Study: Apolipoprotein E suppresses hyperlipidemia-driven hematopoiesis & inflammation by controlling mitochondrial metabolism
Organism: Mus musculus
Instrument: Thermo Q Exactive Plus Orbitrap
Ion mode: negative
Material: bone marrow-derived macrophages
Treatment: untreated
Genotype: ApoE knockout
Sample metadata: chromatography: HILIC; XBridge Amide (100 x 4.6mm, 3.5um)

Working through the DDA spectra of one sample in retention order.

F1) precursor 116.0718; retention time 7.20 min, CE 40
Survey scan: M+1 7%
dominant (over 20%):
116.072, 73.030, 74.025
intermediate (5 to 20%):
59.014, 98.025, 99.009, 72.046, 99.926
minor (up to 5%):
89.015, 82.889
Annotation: Ion formula C5H10NO2-; adduct and structure open. Class: Carboxylic acids and derivatives. (p = 1.00).
Assigned peaks: 59.014 = C2H3O2- loss of C3H7N | 72.046 = C3H6NO- loss of C2H4O | 73.030 = C3H5O2- loss of C2H5N | 74.025 = C2H4NO2- loss of C3H6 | 116.072 = C5H10NO2- (precursor)

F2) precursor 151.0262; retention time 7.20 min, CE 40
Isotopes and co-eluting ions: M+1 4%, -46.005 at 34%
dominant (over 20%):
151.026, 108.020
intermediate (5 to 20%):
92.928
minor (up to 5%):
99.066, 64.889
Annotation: Ion formula C5H3N4O2-; adduct and structure open. (p = 1.00).
Assigned peaks: 108.020 = C4H2N3O- loss of HNCO | 151.026 = C5H3N4O2- (precursor)

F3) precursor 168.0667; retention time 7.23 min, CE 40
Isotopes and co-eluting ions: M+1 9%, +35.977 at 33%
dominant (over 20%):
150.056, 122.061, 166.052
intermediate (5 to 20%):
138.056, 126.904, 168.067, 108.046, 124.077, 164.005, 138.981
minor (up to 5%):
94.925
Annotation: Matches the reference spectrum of pyridoxine. Formula C8H11NO3, ion [M-H]-, structure C(O)c1cnc(C)c(O)c1CO.
Assigned peaks: 108.046 = C6H6NO- loss of C2H4O2 | 122.061 = C7H8NO- loss of CH2O2 | 138.056 = C7H8NO2- loss of CH2O | 150.056 = C8H8NO2- loss of H2O | 168.067 = C8H10NO3- (precursor)

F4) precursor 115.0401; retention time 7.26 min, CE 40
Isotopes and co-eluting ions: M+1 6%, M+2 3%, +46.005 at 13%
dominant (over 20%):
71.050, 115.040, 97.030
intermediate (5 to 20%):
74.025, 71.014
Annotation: Ion C5H7O3-, likely [M-H]- of C5H8O3; structure open. (p = 0.99).
Assigned peaks: 71.014 = C3H3O2- loss of C2H4O | 71.050 = C4H7O- loss of CO2 | 97.030 = C5H5O2- loss of H2O | 115.040 = C5H7O3- (precursor)
Ranked candidates for C5H8O3 [M-H]-: Levulinic acid, CC(=O)CCC(=O)O, p=0.17 | 5-oxopentanoate, O=CCCCC(=O)O, p=0.15 | something else, p=0.68

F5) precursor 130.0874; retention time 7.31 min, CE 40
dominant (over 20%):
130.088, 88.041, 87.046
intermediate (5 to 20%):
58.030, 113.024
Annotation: Ion formula C6H12NO2-; adduct and structure open. (p = 1.00).
Assigned peaks: 58.030 = C2H4NO- loss of C4H8O | 87.046 = C4H7O2- loss of C2H5N | 88.041 = C3H6NO2- loss of C3H6 | 130.088 = C6H12NO2- (precursor)

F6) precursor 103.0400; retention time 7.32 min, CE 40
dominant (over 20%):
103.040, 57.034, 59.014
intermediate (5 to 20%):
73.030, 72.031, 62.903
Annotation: Ion formula C4H7O3-; adduct and structure open. (p = 1.00).
Assigned peaks: 57.034 = C3H5O- loss of CH2O2 | 59.014 = C2H3O2- loss of C2H4O | 73.030 = C3H5O2- loss of CH2O | 103.040 = C4H7O3- (precursor)

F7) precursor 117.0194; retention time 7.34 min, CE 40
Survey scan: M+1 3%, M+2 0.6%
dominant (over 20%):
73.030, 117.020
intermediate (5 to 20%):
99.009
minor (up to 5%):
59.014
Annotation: Ion formula C4H5O4-; adduct and structure open. (p = 1.00).
Assigned peaks: 59.014 = C2H3O2- loss of C2H2O2 | 73.030 = C3H5O2- loss of CO2 | 99.009 = C4H3O3- loss of H2O | 117.020 = C4H5O4- (precursor)

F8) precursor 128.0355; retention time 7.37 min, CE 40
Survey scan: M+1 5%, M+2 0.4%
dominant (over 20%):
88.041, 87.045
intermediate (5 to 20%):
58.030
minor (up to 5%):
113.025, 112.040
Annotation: Ion formula probably C5H6NO3-. (p = 0.51).
Assigned peaks: 58.030 = C2H4NO- loss of C3H2O2

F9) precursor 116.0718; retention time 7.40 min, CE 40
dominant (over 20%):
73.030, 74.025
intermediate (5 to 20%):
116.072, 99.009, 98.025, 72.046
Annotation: Ion formula C5H10NO2-; adduct and structure open. (p = 1.00).
Assigned peaks: 72.046 = C3H6NO- loss of C2H4O | 73.030 = C3H5O2- loss of C2H5N | 74.025 = C2H4NO2- loss of C3H6 | 116.072 = C5H10NO2- (precursor)

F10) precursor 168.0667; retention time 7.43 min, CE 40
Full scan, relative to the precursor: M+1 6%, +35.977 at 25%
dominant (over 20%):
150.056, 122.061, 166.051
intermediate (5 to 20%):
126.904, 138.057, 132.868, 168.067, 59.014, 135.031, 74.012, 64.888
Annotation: Putatively pyridoxine (C8H11NO3, [M-H]-): Cc1ncc(CO)c(CO)c1O.
Assigned peaks: 122.061 = C7H8NO- loss of CH2O2 | 138.057 = C7H8NO2- loss of CH2O | 150.056 = C8H8NO2- loss of H2O | 168.067 = C8H10NO3- (precursor)

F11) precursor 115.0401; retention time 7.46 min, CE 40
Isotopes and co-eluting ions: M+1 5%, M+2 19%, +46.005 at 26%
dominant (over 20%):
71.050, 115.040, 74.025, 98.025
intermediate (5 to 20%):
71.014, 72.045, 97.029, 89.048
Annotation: Ion C5H7O3-, likely [M-H]- of C5H8O3; structure open. (p = 1.00).
Assigned peaks: 71.014 = C3H3O2- loss of C2H4O | 71.050 = C4H7O- loss of CO2 | 97.029 = C5H5O2- loss of H2O | 115.040 = C5H7O3- (precursor)
Ranked candidates for C5H8O3 [M-H]-: 5-oxopentanoate, O=CCCCC(=O)O, p=0.35 | 4-hydroxypent-2-enoic acid, CC(O)C=CC(=O)O, p=0.18 | something else, p=0.47

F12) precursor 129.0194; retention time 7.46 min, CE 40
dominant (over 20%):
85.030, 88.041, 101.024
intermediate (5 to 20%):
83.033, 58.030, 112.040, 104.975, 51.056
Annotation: Ion C5H5O4-, likely [M-H]- of C5H6O4; structure open. (p = 0.91).
Assigned peaks: 85.030 = C4H5O2- loss of CO2 | 101.024 = C4H5O3- loss of CO
Ranked candidates for C5H6O4 [M-H]-: O=C1CCC(C(=O)O)O1, p=0.06 | Itaconic acid, C=C(CC(=O)O)C(=O)O, p=0.05 | something else, p=0.89
